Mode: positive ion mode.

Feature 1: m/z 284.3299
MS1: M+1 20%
(57.0705 2%) [C4H9+] | (58.0658 1%) [C3H8N+] | (60.0814 9%) [C3H10N+] | (71.0860 2%) [C5H11+] | (85.1014 1%) [C6H13+] | (284.3300 100%) [C19H42N+ (precursor)]
Call: Ion C19H42N+, likely [M]+ of C19H42N; structure open. tR 0.2 min. Energy setting: 35.
Ranked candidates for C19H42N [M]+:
- cetrimonium, CCCCCCCCCCCCCCCC[N+](C)(C)C 0.14
- not listed 0.86

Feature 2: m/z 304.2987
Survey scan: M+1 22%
(58.0658 18%) [C3H8N+] | (91.0545 69%) [C7H7+] | (91.8626 2%) | (212.0224 1%) | (212.2365 20%) [C14H30N+ loss of C7H8] | (237.7660 1%) | (304.2988 100%) [C21H38N+ (precursor)]
Call: [M]+ of C21H38N: Benzododecinium, CCCCCCCCCCCC[N+](C)(C)Cc1ccccc1, or an isomer much like it. tR 0.2 min. Energy setting: 35.
Ranked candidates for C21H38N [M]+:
- Benzododecinium, CCCCCCCCCCCC[N+](C)(C)Cc1ccccc1 0.97
- not listed 0.03

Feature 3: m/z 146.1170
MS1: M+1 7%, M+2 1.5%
(60.0814 11%) [C3H10N+ loss of C4H6O2] | (80.8861 5%) | (87.0444 100%) [C4H7O2+ loss of C3H9N] | (88.1198 6%) | (93.9714 5%) | (146.1170 23%) [C7H16NO2+ (precursor)]
Call: Ion formula C7H16NO2+; adduct and structure open. tR 0.3 min. Energy setting: 35.

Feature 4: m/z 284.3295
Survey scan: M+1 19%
(57.0705 2%) [C4H9+] | (60.0814 9%) [C3H10N+] | (71.0860 1%) [C5H11+] | (85.1015 1%) [C6H13+] | (239.1482 1%) | (284.3300 100%) [C19H42N+ (precursor)]
Call: Ion C19H42N+, likely [M]+ of C19H42N; structure open. Class: Organonitrogen compounds. tR 0.6 min. Energy setting: 35.
Ranked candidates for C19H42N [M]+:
- cetrimonium, CCCCCCCCCCCCCCCC[N+](C)(C)C 0.14
- not listed 0.86

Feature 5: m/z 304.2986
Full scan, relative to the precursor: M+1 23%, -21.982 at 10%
(58.0657 26%) [C3H8N+] | (65.0391 2%) | (91.0545 78%) [C7H7+] | (212.2365 24%) [C14H30N+ loss of C7H8] | (304.2987 100%) [C21H38N+ (precursor)]
Call: [M]+ of C21H38N: Benzododecinium, CCCCCCCCCCCC[N+](C)(C)Cc1ccccc1, or an isomer much like it. Class: Benzene and substituted derivatives. tR 0.6 min. Energy setting: 35.
Ranked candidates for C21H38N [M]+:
- Benzododecinium, CCCCCCCCCCCC[N+](C)(C)Cc1ccccc1 0.97
- not listed 0.03

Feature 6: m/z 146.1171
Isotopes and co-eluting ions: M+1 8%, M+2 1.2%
(60.0814 4%) | (69.0968 2%) | (80.0409 2%) | (87.0443 100%) [C4H7O2+ loss of C3H9N] | (146.1171 9%) [C7H16NO2+ (precursor)]
Call: Ion formula C7H16NO2+; adduct and structure open. tR 0.7 min. Energy setting: 35.

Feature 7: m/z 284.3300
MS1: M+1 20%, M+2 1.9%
(57.0705 3%) [C4H9+] | (58.0657 1%) [C3H8N+] | (60.0814 15%) [C3H10N+] | (71.0860 2%) [C5H11+] | (85.1014 1%) [C6H13+] | (284.3301 100%) [C19H42N+ (precursor)]
Call: Ion C19H42N+, likely [M]+ of C19H42N; structure open. tR 0.8 min. Energy setting: 35.
Ranked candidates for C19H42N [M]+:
- cetrimonium, CCCCCCCCCCCCCCCC[N+](C)(C)C 0.14
- not listed 0.86

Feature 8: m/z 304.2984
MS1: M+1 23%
(58.0658 30%) [C3H8N+] | (91.0545 93%) [C7H7+] | (91.8606 2%) | (91.8638 4%) | (93.8859 3%) | (93.9617 2%) | (101.0968 2%) | (126.9786 3%) | (142.0694 2%) | (158.8758 2%) | (159.1328 3%) | (193.8396 2%) | (212.2365 24%) [C14H30N+ loss of C7H8] | (249.0235 2%) | (304.2987 100%) [C21H38N+ (precursor)]
Call: [M]+ of C21H38N: Benzododecinium, CCCCCCCCCCCC[N+](C)(C)Cc1ccccc1, or an isomer much like it. Class: Benzene and substituted derivatives. tR 0.8 min. Energy setting: 35.
Ranked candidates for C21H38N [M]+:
- Benzododecinium, CCCCCCCCCCCC[N+](C)(C)Cc1ccccc1 0.96
- not listed 0.04

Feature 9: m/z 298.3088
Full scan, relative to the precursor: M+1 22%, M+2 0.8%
(60.0813 5%) [C3H10N+] | (63.9066 1%) | (67.0546 1%) [C5H7+] | (71.0861 2%) [C5H11+] | (74.0680 1%) | (81.0702 3%) [C6H9+] | (87.0444 2%) | (91.8609 2%) | (91.8638 3%) | (109.1009 1%) [C8H13+] | (126.9776 1%) | (196.0592 1%) | (239.2362 10%) [C16H31O+ loss of C3H9N] | (262.2034 1%) | (298.3093 100%) [C19H40NO+ (precursor)]
Call: Ion formula C19H40NO+; adduct and structure open. tR 0.9 min. Energy setting: 35.
Ranked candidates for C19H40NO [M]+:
- trimethyl(5-oxohexadecyl)azanium, CCCCCCCCCCCC(=O)CCCC[N+](C)(C)C 0.13
- CCCCCCCCCCCCC(=O)CCC[N+](C)(C)C (in silico) 0.06
- not listed 0.81

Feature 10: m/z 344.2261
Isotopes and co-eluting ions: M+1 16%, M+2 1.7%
(89.0600 100%) [C4H9O2+ (piece *CCOCCO)] | (130.0859 13%) | (130.9544 5%) | (130.9596 4%) | (133.0856 63%) [C6H13O3+ (piece *CCOCCOCCO)] | (139.1191 5%) | (177.1116 18%) [C8H17O4+ (piece *CCOCCOCCOCCO)] | (194.8319 5%) | (247.7484 6%) | (247.9887 6%) | (248.0906 5%) | (323.1913 5%) | (324.2121 7%) | (327.2000 65%)
Call: Best structure, with high confidence: heptaethylene glycol, OCCOCCOCCOCCOCCOCCOCCO (C14H30O8, [M+NH4]+). Class: Organooxygen compounds. tR 0.9 min. Energy setting: 35.
Ranked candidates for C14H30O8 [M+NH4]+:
- heptaethylene glycol, OCCOCCOCCOCCOCCOCCOCCO 0.93
- not listed 0.07

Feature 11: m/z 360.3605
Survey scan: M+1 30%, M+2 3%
(58.0658 46%) [C3H8N+] | (61.9316 6%) | (91.0545 100%) [C7H7+] | (119.0853 37%) [C9H11+] | (158.0891 6%) | (158.9266 6%) | (179.8065 7%) | (193.7980 7%) | (263.9788 7%) | (268.2991 16%) [C18H38N+ loss of C7H8] | (310.3738 7%) | (312.8559 8%) | (360.3619 47%) [C25H46N+ (precursor)]
Call: Ion C25H46N+, likely [M]+ of C25H46N; structure open. Class: Benzene and substituted derivatives. tR 0.9 min. Energy setting: 35.
Ranked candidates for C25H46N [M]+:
- (4-ethylphenyl)methyl-dimethyl-tetradecylazanium, CCCCCCCCCCCCCC[N+](C)(C)Cc1ccc(CC)cc1 0.49
- Cetalkonium, CCCCCCCCCCCCCCCC[N+](C)(C)Cc1ccccc1 0.13
- not listed 0.38

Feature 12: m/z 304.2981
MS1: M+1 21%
(58.0658 29%) [C3H8N+] | (91.0545 97%) [C7H7+] | (91.8637 2%) | (212.2366 32%) [C14H30N+ loss of C7H8] | (304.2988 100%) [C21H38N+ (precursor)]
Call: [M]+ of C21H38N: Benzododecinium, CCCCCCCCCCCC[N+](C)(C)Cc1ccccc1, or an isomer much like it. Class: Benzene and substituted derivatives. tR 1.0 min. Energy setting: 35.
Ranked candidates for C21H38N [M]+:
- Benzododecinium, CCCCCCCCCCCC[N+](C)(C)Cc1ccccc1 0.97
- not listed 0.03

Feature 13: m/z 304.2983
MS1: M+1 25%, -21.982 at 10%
(58.0658 22%) [C3H8N+] | (91.0545 73%) [C7H7+] | (91.8610 2%) | (91.8640 2%) | (212.2367 23%) [C14H30N+ loss of C7H8] | (304.2988 100%) [C21H38N+ (precursor)]
Call: [M]+ of C21H38N: Benzododecinium, CCCCCCCCCCCC[N+](C)(C)Cc1ccccc1, or an isomer much like it. tR 1.1 min. Energy setting: 35.
Ranked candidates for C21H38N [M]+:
- Benzododecinium, CCCCCCCCCCCC[N+](C)(C)Cc1ccccc1 0.97
- not listed 0.03

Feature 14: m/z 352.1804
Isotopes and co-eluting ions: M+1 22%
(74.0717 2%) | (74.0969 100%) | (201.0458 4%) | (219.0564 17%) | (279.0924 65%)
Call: No confident match or formula. tR 1.2 min. Energy setting: 35.

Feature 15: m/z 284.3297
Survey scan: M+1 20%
(57.0705 2%) [C4H9+] | (60.0814 10%) [C3H10N+] | (71.0860 1%) [C5H11+] | (85.1015 1%) [C6H13+] | (284.3301 100%) [C19H42N+ (precursor)]
Call: Ion C19H42N+, likely [M]+ of C19H42N; structure open. Class: Organonitrogen compounds. tR 1.3 min. Energy setting: 35.
Ranked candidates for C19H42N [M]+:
- cetrimonium, CCCCCCCCCCCCCCCC[N+](C)(C)C 0.14
- not listed 0.86

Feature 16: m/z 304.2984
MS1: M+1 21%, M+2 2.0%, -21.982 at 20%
(58.0658 14%) [C3H8N+] | (91.0545 58%) [C7H7+] | (91.8619 7%) | (212.2366 27%) [C14H30N+ loss of C7H8] | (304.2988 100%) [C21H38N+ (precursor)]
Call: [M]+ of C21H38N: Benzododecinium, CCCCCCCCCCCC[N+](C)(C)Cc1ccccc1, or an isomer much like it. Class: Benzene and substituted derivatives. tR 1.3 min. Energy setting: 35.
Ranked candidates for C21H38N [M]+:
- Benzododecinium, CCCCCCCCCCCC[N+](C)(C)Cc1ccccc1 0.97
- not listed 0.03

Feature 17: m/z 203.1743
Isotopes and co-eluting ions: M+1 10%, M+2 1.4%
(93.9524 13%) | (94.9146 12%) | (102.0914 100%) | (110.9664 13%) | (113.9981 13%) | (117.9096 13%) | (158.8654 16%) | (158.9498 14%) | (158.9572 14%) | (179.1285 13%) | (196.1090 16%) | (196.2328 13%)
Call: No annotation. tR 1.3 min. Energy setting: 35.

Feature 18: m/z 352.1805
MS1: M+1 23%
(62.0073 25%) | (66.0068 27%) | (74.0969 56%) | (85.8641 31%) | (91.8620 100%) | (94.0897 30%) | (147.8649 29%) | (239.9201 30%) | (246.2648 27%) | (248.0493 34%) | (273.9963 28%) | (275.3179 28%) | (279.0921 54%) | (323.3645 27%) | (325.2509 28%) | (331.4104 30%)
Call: No confident match or formula. tR 1.4 min. Energy setting: 35.

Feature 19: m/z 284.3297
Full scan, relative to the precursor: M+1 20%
(57.0705 4%) [C4H9+] | (58.0658 1%) [C3H8N+] | (60.0814 18%) [C3H10N+] | (71.0860 2%) [C5H11+] | (85.1015 1%) [C6H13+] | (284.3301 100%) [C19H42N+ (precursor)]
Call: Ion C19H42N+, likely [M]+ of C19H42N; structure open. Class: Organonitrogen compounds. tR 1.5 min. Energy setting: 35.
Ranked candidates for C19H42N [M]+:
- cetrimonium, CCCCCCCCCCCCCCCC[N+](C)(C)C 0.14
- not listed 0.86

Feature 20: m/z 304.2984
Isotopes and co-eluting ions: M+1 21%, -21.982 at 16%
(58.0658 13%) [C3H8N+] | (91.0545 41%) [C7H7+] | (91.8618 1%) | (136.1115 1%) | (212.2365 14%) [C14H30N+ loss of C7H8] | (304.2987 100%) [C21H38N+ (precursor)]
Call: [M]+ of C21H38N: Benzododecinium, CCCCCCCCCCCC[N+](C)(C)Cc1ccccc1, or an isomer much like it. Class: Benzene and substituted derivatives. tR 1.5 min. Energy setting: 35.
Ranked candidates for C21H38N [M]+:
- Benzododecinium, CCCCCCCCCCCC[N+](C)(C)Cc1ccccc1 0.97
- not listed 0.03

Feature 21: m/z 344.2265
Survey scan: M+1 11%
(62.0392 9%) | (62.0538 6%) | (89.0601 100%) [C4H9O2+ (piece *CCOCCO)] | (91.8614 10%) | (91.8638 9%) | (98.0721 7%) | (125.9543 7%) | (130.0860 9%) | (130.9650 8%) | (133.0857 67%) [C6H13O3+ (piece *CCOCCOCCO)] | (158.8250 7%) | (177.1118 18%) [C8H17O4+ (piece *CCOCCOCCOCCO)] | (196.2026 8%) | (225.1060 8%) | (324.0640 8%) | (324.2358 8%) | (327.2003 47%) [C14H31O8+ loss of NH3] | (341.7528 8%)
Call: Best structure, with high confidence: heptaethylene glycol, OCCOCCOCCOCCOCCOCCOCCO (C14H30O8, [M+NH4]+). Class: Organooxygen compounds. tR 1.6 min. Energy setting: 35.
Ranked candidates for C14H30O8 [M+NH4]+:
- heptaethylene glycol, OCCOCCOCCOCCOCCOCCOCCO 0.91
- not listed 0.09

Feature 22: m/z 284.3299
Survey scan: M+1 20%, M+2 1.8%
(57.0705 3%) [C4H9+] | (58.0658 1%) [C3H8N+] | (60.0814 16%) [C3H10N+] | (71.0861 2%) [C5H11+] | (85.1015 1%) [C6H13+] | (284.3301 100%) [C19H42N+ (precursor)]
Call: Ion C19H42N+, likely [M]+ of C19H42N; structure open. Class: Organonitrogen compounds. tR 1.6 min. Energy setting: 35.
Ranked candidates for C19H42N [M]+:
- cetrimonium, CCCCCCCCCCCCCCCC[N+](C)(C)C 0.14
- not listed 0.86

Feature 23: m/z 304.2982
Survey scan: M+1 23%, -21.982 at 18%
(58.0658 30%) [C3H8N+] | (91.0545 100%) [C7H7+] | (212.2366 18%) [C14H30N+ loss of C7H8] | (304.2988 31%) [C21H38N+ (precursor)]
Call: [M]+ of C21H38N: Benzododecinium, CCCCCCCCCCCC[N+](C)(C)Cc1ccccc1, or an isomer much like it. Class: Benzene and substituted derivatives. tR 1.7 min. Energy setting: 35.
Ranked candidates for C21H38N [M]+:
- Benzododecinium, CCCCCCCCCCCC[N+](C)(C)Cc1ccccc1 0.97
- not listed 0.03

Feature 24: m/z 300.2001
(53.9295 7%) | (60.0814 9%) | (61.9061 8%) | (89.0600 100%) [C4H9O2+ (piece *CCOCCO)] | (91.8624 24%) | (92.9383 8%) | (94.0210 8%) | (94.0282 8%) | (133.0857 49%) [C6H13O3+ (piece *CCOCCOCCO)] | (169.8481 8%) | (177.1114 24%) | (278.2785 9%) | (283.1744 70%) [C12H27O7+ loss of NH3]
Call: Best structure, with high confidence: Hexaethylene glycol, OCCOCCOCCOCCOCCOCCO (C12H26O7, [M+NH4]+). Class: Organooxygen compounds. tR 1.7 min. Energy setting: 35.
Ranked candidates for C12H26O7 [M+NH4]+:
- Hexaethylene glycol, OCCOCCOCCOCCOCCOCCO 0.90
- not listed 0.10

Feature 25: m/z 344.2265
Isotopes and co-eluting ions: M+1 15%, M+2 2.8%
(53.0671 6%) | (54.9283 6%) | (55.0052 6%) | (76.9537 6%) | (78.0055 6%) | (89.0600 100%) [C4H9O2+ (piece *CCOCCO)] | (91.8618 22%) | (130.9994 7%) | (133.0856 55%) [C6H13O3+ (piece *CCOCCOCCO)] | (177.1117 22%) [C8H17O4+ (piece *CCOCCOCCOCCO)] | (182.9574 6%) | (247.8979 6%) | (247.9688 6%) | (305.7003 7%) | (327.1997 50%) | (328.9109 8%)
Call: Best structure, with high confidence: heptaethylene glycol, OCCOCCOCCOCCOCCOCCOCCO (C14H30O8, [M+NH4]+). Class: Organooxygen compounds. tR 1.8 min. Energy setting: 35.
Ranked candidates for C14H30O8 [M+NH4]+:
- heptaethylene glycol, OCCOCCOCCOCCOCCOCCOCCO 0.92
- not listed 0.08

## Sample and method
Acquired on: Thermo Q Exactive Orbitrap
Method: HILIC, positive ion mode
Run type: blank
Project: Metabolomic analysis of Axon Regeneration in Xenopus laevis Tectum
